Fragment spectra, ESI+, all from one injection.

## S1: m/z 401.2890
• 57.071=999 = C4H9+
• 71.086=771 = C5H11+
• 95.086=732 = C7H11+
• 239.236=620 = C16H31O+ loss of C6H10O5
• 81.070=464 = C6H9+
• 85.102=404 = C6H13+
• 109.101=343 = C8H13+
• 83.086=328 = C6H11+
• 67.055=326 = C5H7+
• 85.029=294 = C4H5O2+
Annotation?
The ion is C22H41O6+. Energy setting: 27.5.

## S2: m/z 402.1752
• 149.023=999 = C8H5O3+
• 223.096=177 = C12H15O4+ loss of C6H13NO5
• 167.034=76 = C8H7O4+
• 57.071=53 = C4H9+
• 121.028=21
Annotation?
Ion C18H28NO9+, likely [M+NH4]+ of C18H24O9; structure open. Class: Organooxygen compounds. Energy setting: 27.5.
Possible structures for C18H24O9 [M+NH4]+ (probability): CCCCOC(=O)c1ccccc1C(=O)OC1OC(CO)C(O)C(O)C1O (in silico) 20%; CCCCC1(O)OC(=O)c2cccc(OC3OC(CO)C(O)C(O)C3O)c21 5%; something else 75%

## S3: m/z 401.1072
• 177.054=999 = C10H9O3+
• 145.028=538 = C9H5O2+
• 117.034=221 = C8H5O+
• 149.059=100 = C9H9O2+
• 89.039=99 = C7H5+
• 70.066=91
• 225.112=56 = C12H17O4+ loss of C5H4O7
• 86.097=52
• 178.058=47
• 72.081=46
Annotation?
Ion C17H21O11+, likely [M+H]+ of C17H20O11; structure open. Energy setting: 27.5.

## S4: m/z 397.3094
• 397.310=999 = C27H41O2+ (precursor)
• 81.070=657 = C6H9+
• 107.086=485 = C8H11+
• 119.086=430 = C9H11+
• 95.086=420 = C7H11+
• 105.070=353 = C8H9+
• 121.101=332 = C9H13+
• 159.117=329 = C12H15+
• 93.070=315 = C7H9+
• 133.101=300 = C10H13+
Annotation?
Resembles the [M+H-H2O]+ spectrum of methyl betulonate (C=C(C)C1CCC2(C(=O)OC)CCC3(C)C(CCC4C5(C)CCC(=O)C(C)(C)C5CCC43C)C12, m/z 451.3571); the precursor differs by -C4H6. That gives C27H41O2+. The link is tentative. Energy setting: 27.5.

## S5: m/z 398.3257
• 398.326=999 = C23H44NO4+ (precursor)
• 160.097=729 = C7H14NO3+
• 142.086=507 = C7H12NO2+
• 70.066=405
• 114.091=240 = C6H12NO+
• 114.055=213
• 57.071=92 = C4H9+
• 297.278=84
• 86.061=75
• 71.086=58 = C5H11+
Which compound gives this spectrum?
Level 3: related to the [M+H]+ ion of Ser-C16:0, CCCCCCCCCCCCCCCC(=O)NC(CO)C(=O)O, with +C4H6 (+54.0470 Da). Formula C23H43NO4, [M+H]+. The scaffold is a hypothesis. Energy setting: 27.5.

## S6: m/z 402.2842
• 81.070=999 = C6H9+
• 269.174=939 = C15H25O4+ loss of C6H15NO2
• 255.158=886 = C14H23O4+ loss of C7H17NO2
• 93.070=866 = C7H9+
• 67.055=841 = C5H7+
• 79.055=680 = C6H7+
• 107.086=580 = C8H11+
• 275.200=548 = C18H27O2+ loss of C3H13NO4
• 69.071=532 = C5H9+
• 91.055=468 = C7H7+
Best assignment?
Ion C21H40NO6+, likely [M+NH4]+ of C21H36O6; structure open. Energy setting: 27.5.

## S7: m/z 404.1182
• 177.054=999 = C10H9O3+
• 145.028=481 = C9H5O2+
• 117.034=188 = C8H5O+
• 149.060=69 = C9H9O2+
• 89.039=61 = C7H5+
• 178.058=32
• 146.032=20
Best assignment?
The ion is C16H22NO11+. Class: Organooxygen compounds. Energy setting: 27.5.

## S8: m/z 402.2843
• 367.247=999 = C21H35O5+ loss of H2O + NH3
• 81.070=985 = C6H9+
• 349.237=851 = C21H33O4+ loss of 2 H2O + NH3
• 275.200=569 = C18H27O2+ loss of C3H13NO4
• 67.055=357 = C5H7+
• 79.055=320 = C6H7+
• 109.065=284 = C7H9O+
• 91.055=271 = C7H7+
• 105.070=265 = C8H9+
• 95.086=260 = C7H11+
Identity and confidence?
Ion C21H40NO6+, likely [M+NH4]+ of C21H36O6; structure open. Energy setting: 27.5.

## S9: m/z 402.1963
• 73.065=999 = C4H9O+
• 73.029=434 = C3H5O2+
• 85.029=394 = C4H5O2+
• 97.029=386 = C5H5O2+
• 115.039=270 = C5H7O3+
• 69.034=211 = C4H5O+
• 57.034=188 = C3H5O+
• 91.076=159 = C4H11O2+
• 145.049=128 = C6H9O4+
• 127.039=122 = C6H7O3+
Identity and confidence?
Ion C15H32NO11+, likely [M+NH4]+ of C15H28O11; structure open. Energy setting: 27.5.

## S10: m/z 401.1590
• 401.159=999 = C22H25O7+ (precursor)
• 219.101=470 = C13H15O3+ loss of C9H10O4
• 167.070=415 = C9H11O3+
• 231.101=382 = C14H15O3+ loss of C8H10O4
• 217.085=354 = C13H13O3+ loss of C9H12O4
• 369.133=311 = C21H21O6+ loss of CH4O
• 383.148=286 = C22H23O6+ loss of H2O
• 183.065=256 = C9H11O4+
• 170.072=199 = C12H10O+•
• 218.093=181 = C13H14O3+•
Which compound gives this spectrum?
Formula only (level 4): C22H24O7, [M+H]+. Energy setting: 27.5.

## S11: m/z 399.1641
• 121.101=999 = C9H13+
• 149.096=495 = C10H13O+
• 93.070=420 = C7H9+
• 399.164=161 = C19H27O9+ (precursor)
• 105.070=144 = C8H9+
• 85.029=132 = C4H5O2+
• 79.055=106 = C6H7+
• 91.055=95 = C7H7+
• 73.029=92 = C3H5O2+
• 119.086=77 = C9H11+
What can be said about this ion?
Tentative composition C19H27O9+. Energy setting: 27.5.

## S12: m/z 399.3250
• 191.179=999 = C14H23+
• 95.086=887 = C7H11+
• 399.325=584 = C27H43O2+ (precursor)
• 135.117=559 = C10H15+
• 107.086=546 = C8H11+
• 121.101=518 = C9H13+
• 81.070=461 = C6H9+
• 109.101=415 = C8H13+
• 93.070=358 = C7H9+
• 119.086=300 = C9H11+
Best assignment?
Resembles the [M+H-2H2O]+ spectrum of Obeticholic acid (CCC1C(O)C2C3CCC(C(C)CCC(=O)O)C3(C)CCC2C2(C)CCC(O)CC12, m/z 385.3101); the precursor differs by +CH2. Ion formula C27H43O2+. Reads as one more CH2 (methylated form or homolog). The scaffold is a hypothesis. Energy setting: 27.5.

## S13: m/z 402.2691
• 89.060=999 = C4H9O2+
• 133.086=559 = C6H13O3+
• 327.201=433 = C14H31O8+ loss of C3H9NO
• 385.243=212 = C17H37O9+ loss of NH3
• 177.112=191 = C8H17O4+
• 59.050=70 = C3H7O+
• 283.175=53 = C12H27O7+ loss of C5H13NO2
• 154.086=46 = C8H12NO2+
• 221.137=46
• 87.044=45 = C4H7O2+
Which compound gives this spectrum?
Ion C17H40NO9+, likely [M+NH4]+ of C17H36O9; structure open. Class: Organooxygen compounds. Energy setting: 27.5.
Possible structures for C17H36O9 [M+NH4]+ (probability): COCCOCCOCCOCCOCCOCCOCCOCCO 23%; OCCOCCOCCOCCCOCCOCCOCCOCCO (in silico) 6%; OCCOCCOCCCOCCOCCOCCOCCOCCO (in silico) 3%; something else 68%

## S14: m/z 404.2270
• 189.127=999 = C13H17O+
• 85.029=211 = C4H5O2+
• 207.137=202 = C13H19O2+ loss of C6H15NO6
• 177.054=151 = C10H9O3+
• 147.117=139 = C11H15+
• 145.101=132 = C11H13+
• 167.070=105 = C9H11O3+
• 127.039=93 = C6H7O3+
• 119.086=89 = C9H11+
• 105.070=78 = C8H9+
Which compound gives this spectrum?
Ion C19H34NO8+, likely [M+NH4]+ of C19H30O8; structure open. Energy setting: 27.5.

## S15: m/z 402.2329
• 223.154=999 = C10H23O5+ loss of C6H13NO5
• 59.050=852 = C3H7O+
• 117.091=168 = C6H13O2+
• 107.071=153 = C4H11O3+
• 154.086=151 = C8H12NO2+
• 89.060=144 = C4H9O2+
• 85.029=87 = C4H5O2+
• 86.097=86
• 70.066=82
• 165.112=79 = C7H17O4+
Which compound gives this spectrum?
Ion C16H36NO10+, likely [M+NH4]+ of C16H32O10; structure open. Class: Organooxygen compounds. Energy setting: 27.5.

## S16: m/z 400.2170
• 85.029=999 = C4H5O2+
• 145.049=688 = C6H9O4+
• 73.029=683 = C3H5O2+
• 97.029=513 = C5H5O2+
• 127.039=353 = C6H7O3+
• 163.060=344 = C6H11O5+
• 115.039=342 = C5H7O3+
• 69.034=308 = C4H5O+
• 57.034=286 = C3H5O+
• 70.066=237
What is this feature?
The ion is C16H34NO10+. Class: Fatty Acyls. Energy setting: 27.5.

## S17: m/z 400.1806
• 89.060=999 = C4H9O2+
• 73.029=503 = C3H5O2+
• 85.029=402 = C4H5O2+
• 97.029=352 = C5H5O2+
• 147.044=309 = C9H7O2+
• 115.039=291 = C5H7O3+
• 70.066=254
• 136.062=251
• 177.054=244 = C10H9O3+
• 57.034=214 = C3H5O+
Which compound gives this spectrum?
The ion is C15H30NO11+. Energy setting: 27.5.

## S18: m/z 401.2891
• 239.237=999 = C16H31O+ loss of C6H10O5
• 97.029=674 = C5H5O2+
• 57.071=582 = C4H9+
• 71.086=469 = C5H11+
• 95.086=371 = C7H11+
• 127.039=341 = C6H7O3+
• 85.102=259 = C6H13+
• 81.070=229 = C6H9+
• 99.044=185 = C5H7O2+
• 83.086=180 = C6H11+
Annotation?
The ion is C22H41O6+. Energy setting: 27.5.

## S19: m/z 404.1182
• 177.054=999 = C10H9O3+
• 145.028=491 = C9H5O2+
• 117.034=213 = C8H5O+
• 149.060=73 = C9H9O2+
• 89.039=60 = C7H5+
• 178.058=27
Which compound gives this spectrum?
The ion is C16H22NO11+. Class: Organooxygen compounds. Energy setting: 27.5.

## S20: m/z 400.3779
• 400.378=999 = C24H50NO3+ (precursor)
• 338.341=305 = C22H44NO+ loss of C2H6O2
• 88.076=271 = C4H10NO+
• 70.066=124 = C4H8N+
• 102.092=104 = C5H12NO+
• 55.055=87 = C4H7+
• 69.071=60 = C5H9+
• 83.086=35 = C6H11+
• 57.071=23 = C4H9+
• 382.367=22
Best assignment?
Ion C24H50NO3+, likely [M+H]+ of C24H49NO3; structure open. Class: Organonitrogen compounds. Energy setting: 27.5.
Possible structures (probability): CCCCCCCCC=CCCCCCCCCN(CCO)CCOCCO as [M+H]+ 34%; tris(2-hydroxyethyl)-[(Z)-octadec-9-enyl]azanium, CCCCCCCCC=CCCCCCCCC[N+](CCO)(CCO)CCO as [M]+ 4%; something else 62%

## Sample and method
Organism listed for the study: Pithecellobium dulce
MS platform: Q Exactive
Data set: Reference metabolome of Pithecellobium dulce, several tissues, redundant spectra removed
